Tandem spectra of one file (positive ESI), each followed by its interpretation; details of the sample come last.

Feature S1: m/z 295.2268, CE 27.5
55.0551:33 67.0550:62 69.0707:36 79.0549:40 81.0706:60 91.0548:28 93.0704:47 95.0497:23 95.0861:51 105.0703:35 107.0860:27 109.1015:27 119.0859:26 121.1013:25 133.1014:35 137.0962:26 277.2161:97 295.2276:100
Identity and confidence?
Ion formula C18H31O3+; adduct and structure open. (p = 1.00).
Annotated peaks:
  55.0551 = C4H7+
  67.0550 = C5H7+
  69.0707 = C5H9+
  79.0549 = C6H7+
  81.0706 = C6H9+
  91.0548 = C7H7+
  93.0704 = C7H9+
  95.0497 = C6H7O+
  95.0861 = C7H11+
  105.0703 = C8H9+
  107.0860 = C8H11+
  109.1015 = C8H13+
  119.0859 = C9H11+
  121.1013 = C9H13+
  133.1014 = C10H13+
  137.0962 = C9H13O+
  277.2161 = C18H29O2+ loss of H2O
  295.2276 = precursor

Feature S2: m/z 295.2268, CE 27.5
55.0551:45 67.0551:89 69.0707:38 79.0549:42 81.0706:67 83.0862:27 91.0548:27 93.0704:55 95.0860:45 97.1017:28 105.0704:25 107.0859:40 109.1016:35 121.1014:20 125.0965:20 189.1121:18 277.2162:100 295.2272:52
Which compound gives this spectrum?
Ion formula C18H31O3+; adduct and structure open. (p = 1.00).
Annotated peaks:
  55.0551 = C4H7+
  67.0551 = C5H7+
  69.0707 = C5H9+
  79.0549 = C6H7+
  81.0706 = C6H9+
  83.0862 = C6H11+
  91.0548 = C7H7+
  93.0704 = C7H9+
  95.0860 = C7H11+
  97.1017 = C7H13+
  105.0704 = C8H9+
  107.0859 = C8H11+
  109.1016 = C8H13+
  121.1014 = C9H13+
  125.0965 = C8H13O+
  277.2162 = C18H29O2+ loss of H2O
  295.2272 = precursor

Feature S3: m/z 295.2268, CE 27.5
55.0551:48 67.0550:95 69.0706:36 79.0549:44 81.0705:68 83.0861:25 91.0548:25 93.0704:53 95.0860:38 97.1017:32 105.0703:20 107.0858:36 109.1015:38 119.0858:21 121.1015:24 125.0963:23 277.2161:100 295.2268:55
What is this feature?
Ion formula C18H31O3+; adduct and structure open. (p = 1.00).
Annotated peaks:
  55.0551 = C4H7+
  67.0550 = C5H7+
  69.0706 = C5H9+
  79.0549 = C6H7+
  81.0705 = C6H9+
  83.0861 = C6H11+
  91.0548 = C7H7+
  93.0704 = C7H9+
  95.0860 = C7H11+
  97.1017 = C7H13+
  105.0703 = C8H9+
  107.0858 = C8H11+
  109.1015 = C8H13+
  119.0858 = C9H11+
  121.1015 = C9H13+
  125.0963 = C8H13O+
  277.2161 = C18H29O2+ loss of H2O
  295.2268 = precursor

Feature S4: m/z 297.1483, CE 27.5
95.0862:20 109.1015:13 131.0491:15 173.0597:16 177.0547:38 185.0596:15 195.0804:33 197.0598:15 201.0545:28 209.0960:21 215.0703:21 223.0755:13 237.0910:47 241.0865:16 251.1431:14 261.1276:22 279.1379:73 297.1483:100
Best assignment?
Ion formula C19H21O3+; adduct and structure open. (p = 1.00).
Annotated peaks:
  95.0862 = C7H11+
  109.1015 = C8H13+
  131.0491 = C9H7O+
  173.0597 = C11H9O2+
  177.0547 = C10H9O3+
  185.0596 = C12H9O2+
  195.0804 = C14H11O+
  197.0598 = C13H9O2+
  201.0545 = C12H9O3+ loss of C7H12
  209.0960 = C15H13O+ loss of C4H8O2
  215.0703 = C13H11O3+ loss of C6H10
  223.0755 = C15H11O2+ loss of C4H10O
  237.0910 = C16H13O2+ loss of C3H8O
  241.0865 = C15H13O3+ loss of C4H8
  251.1431 = C18H19O+ loss of CH2O2
  261.1276 = C19H17O+ loss of 2 H2O
  279.1379 = C19H19O2+ loss of H2O
  297.1483 = precursor

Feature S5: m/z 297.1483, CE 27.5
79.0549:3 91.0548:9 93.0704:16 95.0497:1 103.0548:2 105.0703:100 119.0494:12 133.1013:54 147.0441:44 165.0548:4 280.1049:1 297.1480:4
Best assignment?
Ion formula C19H21O3+; adduct and structure open. Likely class: Cinnamic acids and derivatives. (p = 1.00).
Annotated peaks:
  91.0548 = C7H7+
  93.0704 = C7H9+
  105.0703 = C8H9+
  119.0494 = C8H7O+
  133.1013 = C10H13+
  147.0441 = C9H7O2+
  297.1480 = precursor

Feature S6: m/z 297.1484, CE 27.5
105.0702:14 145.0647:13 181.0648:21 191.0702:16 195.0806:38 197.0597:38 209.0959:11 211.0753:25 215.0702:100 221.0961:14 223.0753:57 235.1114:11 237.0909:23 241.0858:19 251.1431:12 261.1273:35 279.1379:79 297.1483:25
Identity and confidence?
Ion formula C19H21O3+; adduct and structure open. (p = 0.99).
Annotated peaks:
  105.0702 = C8H9+
  145.0647 = C10H9O+
  181.0648 = C13H9O+
  191.0702 = C11H11O3+
  195.0806 = C14H11O+
  197.0597 = C13H9O2+
  209.0959 = C15H13O+ loss of C4H8O2
  211.0753 = C14H11O2+ loss of C5H10O
  215.0702 = C13H11O3+ loss of C6H10
  221.0961 = C16H13O+ loss of C3H8O2
  223.0753 = C15H11O2+ loss of C4H10O
  235.1114 = C17H15O+ loss of C2H6O2
  237.0909 = C16H13O2+ loss of C3H8O
  241.0858 = C15H13O3+ loss of C4H8
  251.1431 = C18H19O+ loss of CH2O2
  261.1273 = C19H17O+ loss of 2 H2O
  279.1379 = C19H19O2+ loss of H2O
  297.1483 = precursor

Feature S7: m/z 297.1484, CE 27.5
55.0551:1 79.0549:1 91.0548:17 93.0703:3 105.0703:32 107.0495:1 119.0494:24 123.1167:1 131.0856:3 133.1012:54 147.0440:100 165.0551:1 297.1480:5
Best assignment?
Ion formula C19H21O3+; adduct and structure open. Likely class: Cinnamic acids and derivatives. (p = 1.00).
Annotated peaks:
  91.0548 = C7H7+
  105.0703 = C8H9+
  119.0494 = C8H7O+
  133.1012 = C10H13+
  147.0440 = C9H7O2+
  297.1480 = precursor

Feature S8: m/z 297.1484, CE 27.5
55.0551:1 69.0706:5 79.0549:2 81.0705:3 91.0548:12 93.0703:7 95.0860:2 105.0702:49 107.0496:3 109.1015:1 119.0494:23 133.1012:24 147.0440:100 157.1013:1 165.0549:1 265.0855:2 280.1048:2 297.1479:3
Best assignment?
Ion formula C19H21O3+; adduct and structure open. Likely class: Cinnamic acids and derivatives. (p = 1.00).
Annotated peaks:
  69.0706 = C5H9+
  91.0548 = C7H7+
  93.0703 = C7H9+
  105.0702 = C8H9+
  119.0494 = C8H7O+
  133.1012 = C10H13+
  147.0440 = C9H7O2+
  297.1479 = precursor

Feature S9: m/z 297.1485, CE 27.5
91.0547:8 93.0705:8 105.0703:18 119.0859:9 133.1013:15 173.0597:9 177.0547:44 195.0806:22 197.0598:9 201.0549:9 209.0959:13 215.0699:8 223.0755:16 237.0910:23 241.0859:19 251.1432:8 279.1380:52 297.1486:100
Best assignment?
Ion formula C19H21O3+; adduct and structure open. (p = 1.00).
Annotated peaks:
  91.0547 = C7H7+
  93.0705 = C7H9+
  105.0703 = C8H9+
  119.0859 = C9H11+
  133.1013 = C10H13+
  173.0597 = C11H9O2+
  177.0547 = C10H9O3+
  195.0806 = C14H11O+
  197.0598 = C13H9O2+
  201.0549 = C12H9O3+ loss of C7H12
  209.0959 = C15H13O+ loss of C4H8O2
  215.0699 = C13H11O3+ loss of C6H10
  223.0755 = C15H11O2+ loss of C4H10O
  237.0910 = C16H13O2+ loss of C3H8O
  241.0859 = C15H13O3+ loss of C4H8
  251.1432 = C18H19O+ loss of CH2O2
  279.1380 = C19H19O2+ loss of H2O
  297.1486 = precursor

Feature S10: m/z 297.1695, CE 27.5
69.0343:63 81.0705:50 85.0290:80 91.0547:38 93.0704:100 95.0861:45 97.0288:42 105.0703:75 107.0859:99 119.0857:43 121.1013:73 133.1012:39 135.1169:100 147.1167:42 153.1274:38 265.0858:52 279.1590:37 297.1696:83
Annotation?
Ion formula C16H25O5+; adduct and structure open. (p = 1.00).
Annotated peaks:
  69.0343 = C4H5O+
  81.0705 = C6H9+
  85.0290 = C4H5O2+
  91.0547 = C7H7+
  93.0704 = C7H9+
  95.0861 = C7H11+
  97.0288 = C5H5O2+
  105.0703 = C8H9+
  107.0859 = C8H11+
  119.0857 = C9H11+
  121.1013 = C9H13+
  133.1012 = C10H13+
  135.1169 = C10H15+
  147.1167 = C11H15+
  153.1274 = C10H17O+
  279.1590 = C16H23O4+ loss of H2O
  297.1696 = precursor

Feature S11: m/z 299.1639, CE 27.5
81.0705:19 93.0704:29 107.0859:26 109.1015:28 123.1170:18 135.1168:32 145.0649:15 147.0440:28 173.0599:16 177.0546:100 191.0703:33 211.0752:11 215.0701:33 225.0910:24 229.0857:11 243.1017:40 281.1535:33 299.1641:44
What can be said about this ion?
Ion formula C19H23O3+; adduct and structure open. (p = 1.00).
Annotated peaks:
  81.0705 = C6H9+
  93.0704 = C7H9+
  107.0859 = C8H11+
  109.1015 = C8H13+
  123.1170 = C9H15+
  135.1168 = C10H15+
  145.0649 = C10H9O+
  147.0440 = C9H7O2+
  173.0599 = C11H9O2+
  177.0546 = C10H9O3+
  191.0703 = C11H11O3+
  211.0752 = C14H11O2+ loss of C5H12O
  215.0701 = C13H11O3+ loss of C6H12
  225.0910 = C15H13O2+ loss of C4H10O
  229.0857 = C14H13O3+ loss of C5H10
  243.1017 = C15H15O3+ loss of C4H8
  281.1535 = C19H21O2+ loss of H2O
  299.1641 = precursor

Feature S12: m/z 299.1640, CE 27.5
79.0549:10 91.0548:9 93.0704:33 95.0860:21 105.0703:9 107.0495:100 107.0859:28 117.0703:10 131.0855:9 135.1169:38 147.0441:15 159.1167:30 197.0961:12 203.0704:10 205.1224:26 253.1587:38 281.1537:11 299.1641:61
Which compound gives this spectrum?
Ion formula C19H23O3+; adduct and structure open. (p = 1.00).
Annotated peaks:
  79.0549 = C6H7+
  91.0548 = C7H7+
  93.0704 = C7H9+
  95.0860 = C7H11+
  105.0703 = C8H9+
  107.0495 = C7H7O+
  107.0859 = C8H11+
  117.0703 = C9H9+
  131.0855 = C10H11+
  135.1169 = C10H15+
  147.0441 = C9H7O2+
  159.1167 = C12H15+
  197.0961 = C14H13O+
  203.0704 = C12H11O3+ loss of C7H12
  205.1224 = C13H17O2+ loss of C6H6O
  253.1587 = C18H21O+ loss of CH2O2
  281.1537 = C19H21O2+ loss of H2O
  299.1641 = precursor

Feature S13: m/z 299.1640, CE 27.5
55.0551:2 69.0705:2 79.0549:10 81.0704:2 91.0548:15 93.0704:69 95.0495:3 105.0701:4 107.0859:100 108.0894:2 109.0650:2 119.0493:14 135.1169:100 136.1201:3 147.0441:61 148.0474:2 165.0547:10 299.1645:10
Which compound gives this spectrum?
Likely formula C19H22O3 ([M+H]+, ion C19H23O3+). (p = 0.80).
Chance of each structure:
  0.15 CC1(C)C2CC=C(COC(=O)C=Cc3ccc(O)cc3)C1C2 as [M+H]+ (in silico)
  0.08 C=CC(C)(O)CCC=C(C)COC(=O)C=Cc1ccc(O)cc1 as [M+H-H2O]+
  0.03 C=CC(=C)CCC=C(C)COC(=O)C=Cc1ccc(O)cc1 as [M+H]+
  0.74 not listed
Annotated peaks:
  79.0549 = C6H7+
  91.0548 = C7H7+
  93.0704 = C7H9+
  105.0701 = C8H9+
  107.0859 = C8H11+
  119.0493 = C8H7O+
  135.1169 = C10H15+
  147.0441 = C9H7O2+
  165.0547 = C9H9O3+
  299.1645 = precursor

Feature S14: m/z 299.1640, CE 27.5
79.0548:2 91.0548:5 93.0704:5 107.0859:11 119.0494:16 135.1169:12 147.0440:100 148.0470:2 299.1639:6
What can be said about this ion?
Ion formula C19H23O3+; adduct and structure open. Likely class: Cinnamic acids and derivatives. (p = 1.00).
Annotated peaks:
  91.0548 = C7H7+
  93.0704 = C7H9+
  107.0859 = C8H11+
  119.0494 = C8H7O+
  135.1169 = C10H15+
  147.0440 = C9H7O2+
  299.1639 = precursor

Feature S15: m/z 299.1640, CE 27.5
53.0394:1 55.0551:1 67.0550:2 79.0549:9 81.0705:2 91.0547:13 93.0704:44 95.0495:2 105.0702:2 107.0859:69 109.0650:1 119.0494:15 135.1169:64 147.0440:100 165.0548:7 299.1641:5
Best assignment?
Likely formula C19H22O3 ([M+H]+, ion C19H23O3+). Likely class: Cinnamic acids and derivatives. (p = 0.80).
Chance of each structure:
  0.15 CC1(C)C2CC=C(COC(=O)C=Cc3ccc(O)cc3)C1C2 as [M+H]+ (in silico)
  0.08 C=CC(C)(O)CCC=C(C)COC(=O)C=Cc1ccc(O)cc1 as [M+H-H2O]+
  0.03 C=CC(=C)CCC=C(C)COC(=O)C=Cc1ccc(O)cc1 as [M+H]+
  0.74 not listed
Annotated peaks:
  79.0549 = C6H7+
  91.0547 = C7H7+
  93.0704 = C7H9+
  107.0859 = C8H11+
  119.0494 = C8H7O+
  135.1169 = C10H15+
  147.0440 = C9H7O2+
  165.0548 = C9H9O3+
  299.1641 = precursor

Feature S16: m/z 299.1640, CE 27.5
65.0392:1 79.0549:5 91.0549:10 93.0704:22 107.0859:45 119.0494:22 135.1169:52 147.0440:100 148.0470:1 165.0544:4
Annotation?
Likely formula C19H22O3 ([M+H]+, ion C19H23O3+). Likely class: Cinnamic acids and derivatives. (p = 0.80).
Chance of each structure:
  0.15 CC1(C)C2CC=C(COC(=O)C=Cc3ccc(O)cc3)C1C2 as [M+H]+ (in silico)
  0.08 C=CC(C)(O)CCC=C(C)COC(=O)C=Cc1ccc(O)cc1 as [M+H-H2O]+
  0.03 C=CC(=C)CCC=C(C)COC(=O)C=Cc1ccc(O)cc1 as [M+H]+
  0.74 not listed
Annotated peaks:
  79.0549 = C6H7+
  91.0549 = C7H7+
  93.0704 = C7H9+
  107.0859 = C8H11+
  119.0494 = C8H7O+
  135.1169 = C10H15+
  147.0440 = C9H7O2+
  165.0544 = C9H9O3+

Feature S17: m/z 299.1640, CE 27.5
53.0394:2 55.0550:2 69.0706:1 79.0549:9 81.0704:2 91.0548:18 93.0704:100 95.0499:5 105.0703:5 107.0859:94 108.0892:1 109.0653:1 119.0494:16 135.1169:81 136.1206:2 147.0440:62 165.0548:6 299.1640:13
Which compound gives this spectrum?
Ion formula C19H23O3+; adduct and structure open. Likely class: Cinnamic acids and derivatives. (p = 1.00).
Annotated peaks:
  79.0549 = C6H7+
  91.0548 = C7H7+
  93.0704 = C7H9+
  95.0499 = C6H7O+
  105.0703 = C8H9+
  107.0859 = C8H11+
  119.0494 = C8H7O+
  135.1169 = C10H15+
  147.0440 = C9H7O2+
  165.0548 = C9H9O3+
  299.1640 = precursor

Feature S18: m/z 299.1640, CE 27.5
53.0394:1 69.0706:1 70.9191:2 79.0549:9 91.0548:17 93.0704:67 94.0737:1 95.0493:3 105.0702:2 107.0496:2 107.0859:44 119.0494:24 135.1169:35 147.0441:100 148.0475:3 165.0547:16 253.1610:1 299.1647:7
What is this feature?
Likely formula C19H22O3 ([M+H]+, ion C19H23O3+). Likely class: Cinnamic acids and derivatives. (p = 0.80).
Chance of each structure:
  0.15 CC1(C)C2CC=C(COC(=O)C=Cc3ccc(O)cc3)C1C2 as [M+H]+ (in silico)
  0.08 C=CC(C)(O)CCC=C(C)COC(=O)C=Cc1ccc(O)cc1 as [M+H-H2O]+
  0.03 C=CC(=C)CCC=C(C)COC(=O)C=Cc1ccc(O)cc1 as [M+H]+
  0.74 not listed
Annotated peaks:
  79.0549 = C6H7+
  91.0548 = C7H7+
  93.0704 = C7H9+
  107.0859 = C8H11+
  119.0494 = C8H7O+
  135.1169 = C10H15+
  147.0441 = C9H7O2+
  165.0547 = C9H9O3+
  299.1647 = precursor

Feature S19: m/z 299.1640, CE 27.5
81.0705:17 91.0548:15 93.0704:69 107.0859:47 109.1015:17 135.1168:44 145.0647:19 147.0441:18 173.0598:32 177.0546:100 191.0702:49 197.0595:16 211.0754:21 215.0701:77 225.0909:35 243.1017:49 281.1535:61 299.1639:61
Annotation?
Ion formula C19H23O3+; adduct and structure open. (p = 1.00).
Annotated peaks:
  81.0705 = C6H9+
  91.0548 = C7H7+
  93.0704 = C7H9+
  107.0859 = C8H11+
  109.1015 = C8H13+
  135.1168 = C10H15+
  145.0647 = C10H9O+
  147.0441 = C9H7O2+
  173.0598 = C11H9O2+
  177.0546 = C10H9O3+
  191.0702 = C11H11O3+
  197.0595 = C13H9O2+
  211.0754 = C14H11O2+ loss of C5H12O
  215.0701 = C13H11O3+ loss of C6H12
  225.0909 = C15H13O2+ loss of C4H10O
  243.1017 = C15H15O3+ loss of C4H8
  281.1535 = C19H21O2+ loss of H2O
  299.1639 = precursor

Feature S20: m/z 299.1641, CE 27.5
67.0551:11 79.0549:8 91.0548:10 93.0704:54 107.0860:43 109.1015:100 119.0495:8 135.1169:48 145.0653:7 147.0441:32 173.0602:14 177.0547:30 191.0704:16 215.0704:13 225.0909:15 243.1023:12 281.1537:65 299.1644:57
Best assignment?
Ion formula C19H23O3+; adduct and structure open. (p = 1.00).
Annotated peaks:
  67.0551 = C5H7+
  79.0549 = C6H7+
  91.0548 = C7H7+
  93.0704 = C7H9+
  107.0860 = C8H11+
  109.1015 = C8H13+
  119.0495 = C8H7O+
  135.1169 = C10H15+
  145.0653 = C10H9O+
  147.0441 = C9H7O2+
  173.0602 = C11H9O2+
  177.0547 = C10H9O3+
  191.0704 = C11H11O3+
  215.0704 = C13H11O3+ loss of C6H12
  225.0909 = C15H13O2+ loss of C4H10O
  243.1023 = C15H15O3+ loss of C4H8
  281.1537 = C19H21O2+ loss of H2O
  299.1644 = precursor

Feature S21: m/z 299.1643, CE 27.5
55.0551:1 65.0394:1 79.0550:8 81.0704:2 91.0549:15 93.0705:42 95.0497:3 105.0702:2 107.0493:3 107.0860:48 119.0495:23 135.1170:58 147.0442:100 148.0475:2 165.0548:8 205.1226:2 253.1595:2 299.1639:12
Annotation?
Likely formula C19H22O3 ([M+H]+, ion C19H23O3+). Likely class: Cinnamic acids and derivatives. (p = 0.80).
Chance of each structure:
  0.15 CC1(C)C2CC=C(COC(=O)C=Cc3ccc(O)cc3)C1C2 as [M+H]+ (in silico)
  0.08 C=CC(C)(O)CCC=C(C)COC(=O)C=Cc1ccc(O)cc1 as [M+H-H2O]+
  0.03 C=CC(=C)CCC=C(C)COC(=O)C=Cc1ccc(O)cc1 as [M+H]+
  0.74 not listed
Annotated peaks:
  79.0550 = C6H7+
  91.0549 = C7H7+
  93.0705 = C7H9+
  107.0860 = C8H11+
  119.0495 = C8H7O+
  135.1170 = C10H15+
  147.0442 = C9H7O2+
  165.0548 = C9H9O3+
  299.1639 = precursor

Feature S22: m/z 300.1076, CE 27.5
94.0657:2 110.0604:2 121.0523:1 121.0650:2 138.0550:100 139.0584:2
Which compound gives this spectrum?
Ion formula C13H18NO7+; adduct and structure open. (p = 1.00).
Annotated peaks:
  138.0550 = C7H8NO2+

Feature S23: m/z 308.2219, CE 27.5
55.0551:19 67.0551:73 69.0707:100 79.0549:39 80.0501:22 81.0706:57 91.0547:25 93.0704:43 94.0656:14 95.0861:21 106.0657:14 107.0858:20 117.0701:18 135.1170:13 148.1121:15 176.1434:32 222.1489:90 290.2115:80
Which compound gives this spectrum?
Ion formula C18H30NO3+; adduct and structure open. (p = 1.00).
Annotated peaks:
  55.0551 = C4H7+
  67.0551 = C5H7+
  69.0707 = C5H9+
  79.0549 = C6H7+
  80.0501 = C5H6N+
  81.0706 = C6H9+
  91.0547 = C7H7+
  93.0704 = C7H9+
  94.0656 = C6H8N+
  95.0861 = C7H11+
  106.0657 = C7H8N+
  107.0858 = C8H11+
  117.0701 = C9H9+
  135.1170 = C10H15+
  148.1121 = C10H14N+
  176.1434 = C12H18N+
  222.1489 = C13H20NO2+ loss of C5H10O
  290.2115 = C18H28NO2+ loss of H2O

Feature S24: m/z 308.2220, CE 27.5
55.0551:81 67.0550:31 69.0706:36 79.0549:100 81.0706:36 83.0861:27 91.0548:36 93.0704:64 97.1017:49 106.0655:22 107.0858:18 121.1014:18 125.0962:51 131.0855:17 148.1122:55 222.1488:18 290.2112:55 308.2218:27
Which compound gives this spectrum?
Ion formula C18H30NO3+; adduct and structure open. (p = 1.00).
Annotated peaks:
  55.0551 = C4H7+
  67.0550 = C5H7+
  69.0706 = C5H9+
  79.0549 = C6H7+
  81.0706 = C6H9+
  83.0861 = C6H11+
  91.0548 = C7H7+
  93.0704 = C7H9+
  97.1017 = C7H13+
  106.0655 = C7H8N+
  107.0858 = C8H11+
  121.1014 = C9H13+
  125.0962 = C8H13O+
  131.0855 = C10H11+
  148.1122 = C10H14N+
  222.1488 = C13H20NO2+ loss of C5H10O
  290.2112 = C18H28NO2+ loss of H2O
  308.2218 = precursor

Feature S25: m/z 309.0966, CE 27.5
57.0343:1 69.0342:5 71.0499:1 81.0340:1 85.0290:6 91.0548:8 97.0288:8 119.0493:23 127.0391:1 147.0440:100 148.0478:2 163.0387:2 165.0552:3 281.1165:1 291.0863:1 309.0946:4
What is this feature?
Ion formula C15H17O7+; adduct and structure open. Likely class: Cinnamic acids and derivatives. (p = 1.00).
Annotated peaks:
  69.0342 = C4H5O+
  85.0290 = C4H5O2+
  91.0548 = C7H7+
  97.0288 = C5H5O2+
  119.0493 = C8H7O+
  147.0440 = C9H7O2+
  309.0946 = precursor

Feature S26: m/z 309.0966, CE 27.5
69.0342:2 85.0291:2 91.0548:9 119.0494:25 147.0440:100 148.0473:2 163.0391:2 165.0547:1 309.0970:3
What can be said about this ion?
Ion formula C15H17O7+; adduct and structure open. Likely class: Cinnamic acids and derivatives. (p = 1.00).
Annotated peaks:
  91.0548 = C7H7+
  119.0494 = C8H7O+
  147.0440 = C9H7O2+
  309.0970 = precursor

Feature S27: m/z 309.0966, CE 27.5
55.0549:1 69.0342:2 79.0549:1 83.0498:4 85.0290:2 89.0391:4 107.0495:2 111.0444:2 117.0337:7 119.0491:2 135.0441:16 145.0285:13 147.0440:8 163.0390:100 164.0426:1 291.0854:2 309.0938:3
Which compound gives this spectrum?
Ion formula C15H17O7+; adduct and structure open. Likely class: Cinnamic acids and derivatives. (p = 1.00).
Annotated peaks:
  89.0391 = C7H5+
  117.0337 = C8H5O+
  135.0441 = C8H7O2+
  145.0285 = C9H5O2+
  147.0440 = C9H7O2+
  163.0390 = C9H7O3+
  309.0938 = precursor

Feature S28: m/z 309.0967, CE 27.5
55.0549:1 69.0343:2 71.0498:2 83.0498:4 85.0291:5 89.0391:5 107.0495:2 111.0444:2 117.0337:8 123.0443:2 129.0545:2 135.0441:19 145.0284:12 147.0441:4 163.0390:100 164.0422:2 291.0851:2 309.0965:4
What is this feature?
Ion formula C15H17O7+; adduct and structure open. (p = 1.00).
Annotated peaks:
  85.0291 = C4H5O2+
  89.0391 = C7H5+
  117.0337 = C8H5O+
  135.0441 = C8H7O2+
  145.0284 = C9H5O2+
  163.0390 = C9H7O3+
  309.0965 = precursor

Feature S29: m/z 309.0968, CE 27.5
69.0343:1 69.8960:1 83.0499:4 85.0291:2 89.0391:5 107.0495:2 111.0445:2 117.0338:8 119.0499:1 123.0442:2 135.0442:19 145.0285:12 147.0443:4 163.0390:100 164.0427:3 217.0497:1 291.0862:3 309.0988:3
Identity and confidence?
Ion formula C15H17O7+; adduct and structure open. Likely class: Cinnamic acids and derivatives. (p = 1.00).
Annotated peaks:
  89.0391 = C7H5+
  117.0338 = C8H5O+
  135.0442 = C8H7O2+
  145.0285 = C9H5O2+
  163.0390 = C9H7O3+
  309.0988 = precursor

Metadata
Source given for the study: Michelia maudiae
Instrument: Q Exactive
Project: Reference metabolome of Michelia maudiae, several tissues, redundant spectra removed
